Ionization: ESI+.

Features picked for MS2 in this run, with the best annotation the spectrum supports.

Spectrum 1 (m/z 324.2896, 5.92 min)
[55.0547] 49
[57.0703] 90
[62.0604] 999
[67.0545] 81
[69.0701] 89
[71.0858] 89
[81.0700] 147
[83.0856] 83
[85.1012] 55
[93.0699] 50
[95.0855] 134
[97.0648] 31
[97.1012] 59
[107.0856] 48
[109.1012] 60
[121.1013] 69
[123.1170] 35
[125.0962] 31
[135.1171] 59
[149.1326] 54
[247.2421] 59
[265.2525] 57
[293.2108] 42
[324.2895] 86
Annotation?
Lipid NAE 18:2 (C20H37NO2, [M+H]+); chains and positions are not fixed. Estimated probability 0.95.
Assigned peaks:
- 55.0547 C4H7+
- 57.0703 C4H9+
- 62.0604 C2H8NO+
- 67.0545 C5H7+
- 69.0701 C5H9+
- 71.0858 C5H11+
- 81.0700 C6H9+
- 83.0856 C6H11+
- 85.1012 C6H13+
- 93.0699 C7H9+
- 95.0855 C7H11+
- 97.1012 C7H13+
- 107.0856 C8H11+
- 109.1012 C8H13+
- 121.1013 C9H13+
- 135.1171 C10H15+
- 149.1326 C11H17+
- 247.2421 C18H31+ (loss of C2H7NO2)
- 265.2525 C18H33O+ (loss of C2H5NO)
- 324.2895 precursor

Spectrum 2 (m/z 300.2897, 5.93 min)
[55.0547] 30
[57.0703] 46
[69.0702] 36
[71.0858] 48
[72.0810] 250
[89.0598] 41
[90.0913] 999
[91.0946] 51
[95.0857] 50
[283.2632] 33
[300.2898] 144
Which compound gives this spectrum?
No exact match. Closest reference: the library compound, CCCCCCCCCCCCCC(=O)NC(CCC)C(=O)O ([M+H]+ 328.2846), shifted by -27.9949 (-CO). (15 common, 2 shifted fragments) That gives C18H37NO2 ([M+H]+). The link is tentative.
Assigned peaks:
- 55.0547 C4H7+
- 57.0703 C4H9+
- 69.0702 C5H9+
- 71.0858 C5H11+
- 72.0810 C4H10N+
- 90.0913 C4H12NO+
- 95.0857 C7H11+
- 300.2898 precursor

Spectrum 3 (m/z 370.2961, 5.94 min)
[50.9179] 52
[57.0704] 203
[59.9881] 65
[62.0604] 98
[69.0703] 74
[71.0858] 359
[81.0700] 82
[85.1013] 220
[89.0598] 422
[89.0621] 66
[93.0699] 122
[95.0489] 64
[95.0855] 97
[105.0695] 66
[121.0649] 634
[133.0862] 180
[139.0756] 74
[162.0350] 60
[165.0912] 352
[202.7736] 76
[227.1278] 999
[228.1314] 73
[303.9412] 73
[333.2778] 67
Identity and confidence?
Composition C21H40NO4+; not identified further. Likely class: Phenol ethers. Estimated probability 1.00.
Assigned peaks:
- 57.0704 C4H9+
- 69.0703 C5H9+
- 71.0858 C5H11+
- 81.0700 C6H9+
- 85.1013 C6H13+
- 93.0699 C7H9+
- 95.0489 C6H7O+
- 95.0855 C7H11+
- 105.0695 C8H9+
- 121.0649 C8H9O+
- 139.0756 C8H11O2+
- 165.0912 C10H13O2+
- 227.1278 C12H19O4+

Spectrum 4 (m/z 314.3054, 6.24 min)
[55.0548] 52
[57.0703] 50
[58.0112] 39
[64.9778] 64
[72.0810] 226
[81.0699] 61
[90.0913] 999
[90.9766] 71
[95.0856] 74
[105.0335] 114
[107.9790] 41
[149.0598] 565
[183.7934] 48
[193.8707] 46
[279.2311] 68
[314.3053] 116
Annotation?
C19H40NO2+; most likely C19H39NO2 as [M+H]+. No structure assigned. Estimated probability 0.86.
Assigned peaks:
- 55.0548 C4H7+
- 57.0703 C4H9+
- 72.0810 C4H10N+
- 81.0699 C6H9+
- 90.0913 C4H12NO+
- 95.0856 C7H11+
- 314.3053 precursor

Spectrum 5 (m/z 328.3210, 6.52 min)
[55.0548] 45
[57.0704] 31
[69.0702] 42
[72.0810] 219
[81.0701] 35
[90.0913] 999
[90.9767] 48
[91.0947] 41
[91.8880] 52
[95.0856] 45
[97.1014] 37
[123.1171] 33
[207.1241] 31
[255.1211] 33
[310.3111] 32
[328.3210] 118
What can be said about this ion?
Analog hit: Palmitoylethanolamide | CCCCCCCCCCCCCCCC(=O)NCCO | [M+H]+ | delta +28.0313 | +C2H4. 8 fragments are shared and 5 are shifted. So [M+H]+ of C20H41NO2. The link is tentative.
Assigned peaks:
- 55.0548 C4H7+
- 57.0704 C4H9+
- 69.0702 C5H9+
- 72.0810 C4H10N+
- 81.0701 C6H9+
- 90.0913 C4H12NO+
- 95.0856 C7H11+
- 97.1014 C7H13+
- 123.1171 C9H15+
- 310.3111 C20H40NO+ (loss of H2O)
- 328.3210 precursor

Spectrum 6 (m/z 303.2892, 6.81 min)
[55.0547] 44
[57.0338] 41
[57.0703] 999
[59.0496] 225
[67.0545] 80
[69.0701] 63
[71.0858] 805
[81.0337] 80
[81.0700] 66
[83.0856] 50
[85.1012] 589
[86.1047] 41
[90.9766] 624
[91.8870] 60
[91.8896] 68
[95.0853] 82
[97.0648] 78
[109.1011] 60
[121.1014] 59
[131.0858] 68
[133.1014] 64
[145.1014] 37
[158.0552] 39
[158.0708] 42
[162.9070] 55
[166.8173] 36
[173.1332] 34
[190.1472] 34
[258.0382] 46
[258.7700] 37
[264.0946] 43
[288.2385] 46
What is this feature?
C18H39O3+; most likely C18H38O3 as [M+H]+. No structure assigned. Estimated probability 0.92.
Assigned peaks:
- 55.0547 C4H7+
- 57.0338 C3H5O+
- 57.0703 C4H9+
- 59.0496 C3H7O+
- 67.0545 C5H7+
- 69.0701 C5H9+
- 71.0858 C5H11+
- 81.0700 C6H9+
- 83.0856 C6H11+
- 85.1012 C6H13+
- 95.0853 C7H11+
- 97.0648 C6H9O+
- 109.1011 C8H13+
- 121.1014 C9H13+
